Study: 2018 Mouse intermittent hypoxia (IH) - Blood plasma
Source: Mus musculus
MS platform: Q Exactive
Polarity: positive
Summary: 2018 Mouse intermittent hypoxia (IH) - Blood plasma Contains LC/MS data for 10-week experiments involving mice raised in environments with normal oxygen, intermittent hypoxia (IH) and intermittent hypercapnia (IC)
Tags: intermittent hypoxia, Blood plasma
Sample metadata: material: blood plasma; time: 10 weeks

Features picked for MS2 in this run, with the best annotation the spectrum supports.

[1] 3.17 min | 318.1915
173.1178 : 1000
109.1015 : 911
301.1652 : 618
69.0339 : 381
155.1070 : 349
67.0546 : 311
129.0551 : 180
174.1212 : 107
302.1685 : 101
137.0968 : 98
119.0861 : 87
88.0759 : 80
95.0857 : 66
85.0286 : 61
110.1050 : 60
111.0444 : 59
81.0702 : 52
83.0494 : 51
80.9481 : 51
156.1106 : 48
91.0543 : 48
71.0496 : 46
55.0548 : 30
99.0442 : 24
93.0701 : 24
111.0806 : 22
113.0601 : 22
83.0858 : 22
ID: Fragments: 173.1178 C9H17O3+, 109.1015 C8H13+. Ion formula C15H28NO6+; adduct and structure open.

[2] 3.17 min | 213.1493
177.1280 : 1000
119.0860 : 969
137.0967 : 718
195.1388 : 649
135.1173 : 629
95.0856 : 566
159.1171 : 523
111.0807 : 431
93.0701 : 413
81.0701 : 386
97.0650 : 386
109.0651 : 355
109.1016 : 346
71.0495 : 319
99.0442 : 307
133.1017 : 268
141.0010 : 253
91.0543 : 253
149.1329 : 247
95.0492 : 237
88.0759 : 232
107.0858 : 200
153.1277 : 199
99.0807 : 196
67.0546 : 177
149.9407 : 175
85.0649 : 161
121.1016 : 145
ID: Likely formula C12H20O3 ([M+H]+, ion C12H21O3+).

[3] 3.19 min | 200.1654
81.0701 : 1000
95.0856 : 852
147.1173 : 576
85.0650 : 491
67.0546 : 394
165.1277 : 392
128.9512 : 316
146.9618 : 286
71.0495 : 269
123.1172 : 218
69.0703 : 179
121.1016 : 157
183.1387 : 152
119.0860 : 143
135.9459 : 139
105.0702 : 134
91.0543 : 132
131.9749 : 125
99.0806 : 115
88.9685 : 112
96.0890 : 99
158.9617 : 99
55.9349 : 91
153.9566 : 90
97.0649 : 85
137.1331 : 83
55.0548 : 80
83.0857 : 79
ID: Ion formula C11H22NO2+; adduct and structure open.

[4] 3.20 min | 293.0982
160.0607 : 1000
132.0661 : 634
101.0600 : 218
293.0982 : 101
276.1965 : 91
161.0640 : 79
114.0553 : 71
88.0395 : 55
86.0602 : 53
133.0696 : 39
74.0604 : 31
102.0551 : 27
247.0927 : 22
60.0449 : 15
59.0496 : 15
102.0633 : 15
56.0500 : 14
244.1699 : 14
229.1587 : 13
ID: EDTA, C10H16N2O8, [M+H]+, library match (level 2). SMILES O=C(O)CN(CCN(CC(=O)O)CC(=O)O)CC(=O)O

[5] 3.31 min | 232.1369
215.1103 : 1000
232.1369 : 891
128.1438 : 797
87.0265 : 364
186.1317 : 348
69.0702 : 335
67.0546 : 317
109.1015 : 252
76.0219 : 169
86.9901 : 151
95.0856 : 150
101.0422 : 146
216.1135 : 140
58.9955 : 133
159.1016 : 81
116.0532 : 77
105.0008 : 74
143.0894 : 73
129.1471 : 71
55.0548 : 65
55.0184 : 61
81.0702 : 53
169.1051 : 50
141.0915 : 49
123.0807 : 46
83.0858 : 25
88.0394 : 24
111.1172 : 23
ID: Assigned ions: 215.1103 C11H19O2S+, 128.1438 C8H18N+, 87.0265 C4H7S+. Ion formula C11H22NO2S+; adduct and structure open. Class: Carboxylic acids and derivatives.

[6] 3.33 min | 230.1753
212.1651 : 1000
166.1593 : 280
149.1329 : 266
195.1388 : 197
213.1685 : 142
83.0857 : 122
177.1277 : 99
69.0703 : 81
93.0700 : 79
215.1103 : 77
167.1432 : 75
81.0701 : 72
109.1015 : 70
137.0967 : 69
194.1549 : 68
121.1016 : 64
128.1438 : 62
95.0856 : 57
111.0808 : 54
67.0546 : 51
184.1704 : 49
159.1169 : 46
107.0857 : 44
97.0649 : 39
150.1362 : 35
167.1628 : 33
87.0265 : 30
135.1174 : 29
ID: Likely formula C12H23NO3 ([M+H]+, ion C12H24NO3+). Class: Fatty Acyls.
Chance of each structure for C12H23NO3 [M+H]+: 12-amino-12-oxododecanoic acid, NC(=O)CCCCCCCCCCC(=O)O (in silico) 21%; other 79%

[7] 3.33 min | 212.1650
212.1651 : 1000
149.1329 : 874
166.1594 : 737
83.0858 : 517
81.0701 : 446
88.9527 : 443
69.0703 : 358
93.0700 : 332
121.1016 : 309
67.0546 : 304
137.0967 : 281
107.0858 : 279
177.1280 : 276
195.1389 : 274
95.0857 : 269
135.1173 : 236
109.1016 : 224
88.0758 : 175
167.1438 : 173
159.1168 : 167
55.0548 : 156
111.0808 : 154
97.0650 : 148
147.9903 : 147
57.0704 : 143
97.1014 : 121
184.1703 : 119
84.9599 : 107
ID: Ion formula C12H22NO2+; adduct and structure open.

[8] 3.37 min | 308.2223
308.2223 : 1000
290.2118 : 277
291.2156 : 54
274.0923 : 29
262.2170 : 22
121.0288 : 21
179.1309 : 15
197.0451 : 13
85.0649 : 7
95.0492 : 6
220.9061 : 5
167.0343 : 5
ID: Likely formula C18H29NO3 ([M+H]+, ion C18H30NO3+).
Chance of each structure for C18H29NO3 [M+H]+: 1-hydroxy-12-(5-hydroxy-6-methylpyridin-2-yl)dodecan-6-one, Cc1nc(CCCCCCC(=O)CCCCCO)ccc1O 6%; 12-(4-hydroxyanilino)dodecanoic acid, O=C(O)CCCCCCCCCCCNc1ccc(O)cc1 4%; O=C(O)CC1(CN2CC3(CCCCC3)CC2=O)CCCCC1 3%; other 87%

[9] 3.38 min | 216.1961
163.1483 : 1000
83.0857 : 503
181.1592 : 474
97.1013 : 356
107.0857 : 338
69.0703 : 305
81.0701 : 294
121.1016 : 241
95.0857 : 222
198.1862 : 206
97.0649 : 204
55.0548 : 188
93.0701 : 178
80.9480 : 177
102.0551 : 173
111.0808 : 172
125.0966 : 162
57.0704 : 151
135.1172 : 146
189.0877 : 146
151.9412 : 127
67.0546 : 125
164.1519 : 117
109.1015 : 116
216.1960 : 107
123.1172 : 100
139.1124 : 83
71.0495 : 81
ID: Ion formula C12H26NO2+; adduct and structure open.

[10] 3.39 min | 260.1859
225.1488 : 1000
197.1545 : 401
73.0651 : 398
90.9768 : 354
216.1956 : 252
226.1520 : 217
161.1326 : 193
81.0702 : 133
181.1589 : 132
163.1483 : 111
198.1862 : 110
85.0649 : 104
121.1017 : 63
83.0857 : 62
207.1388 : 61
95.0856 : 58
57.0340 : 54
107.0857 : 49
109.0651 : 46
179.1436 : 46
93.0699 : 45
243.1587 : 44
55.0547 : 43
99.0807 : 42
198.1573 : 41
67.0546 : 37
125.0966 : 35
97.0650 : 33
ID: Ion formula C13H26NO4+; adduct and structure open.

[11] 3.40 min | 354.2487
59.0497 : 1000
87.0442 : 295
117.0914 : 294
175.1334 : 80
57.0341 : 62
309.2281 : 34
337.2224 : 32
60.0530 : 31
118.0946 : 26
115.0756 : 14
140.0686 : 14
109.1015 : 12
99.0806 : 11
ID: Likely formula C16H32O7 ([M+NH4]+, ion C16H36NO7+).
Chance of each structure for C16H32O7 [M+NH4]+: CC(O)COC(C)COC(C)COC(C)COC(C)COC=O (in silico) 11%; CC(COC(C)COC(C)COC(C)COC(C)CO)OC=O (in silico) 5%; other 84%

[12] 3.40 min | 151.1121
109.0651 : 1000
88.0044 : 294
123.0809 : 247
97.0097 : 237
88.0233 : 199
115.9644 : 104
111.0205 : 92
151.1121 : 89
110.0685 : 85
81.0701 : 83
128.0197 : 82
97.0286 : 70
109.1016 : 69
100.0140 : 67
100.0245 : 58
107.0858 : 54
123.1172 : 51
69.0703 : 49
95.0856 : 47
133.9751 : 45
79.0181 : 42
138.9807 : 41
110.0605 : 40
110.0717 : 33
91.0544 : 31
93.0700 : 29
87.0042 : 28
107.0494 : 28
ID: Ion formula C10H15O+; adduct and structure open.
Chance of each structure for C10H14O [M+H]+: 2-Methyl-5-(prop-1-en-2-yl)cyclohex-3-enone, C=C(C)C1C=CC(C)C(=O)C1 10%; other 90%
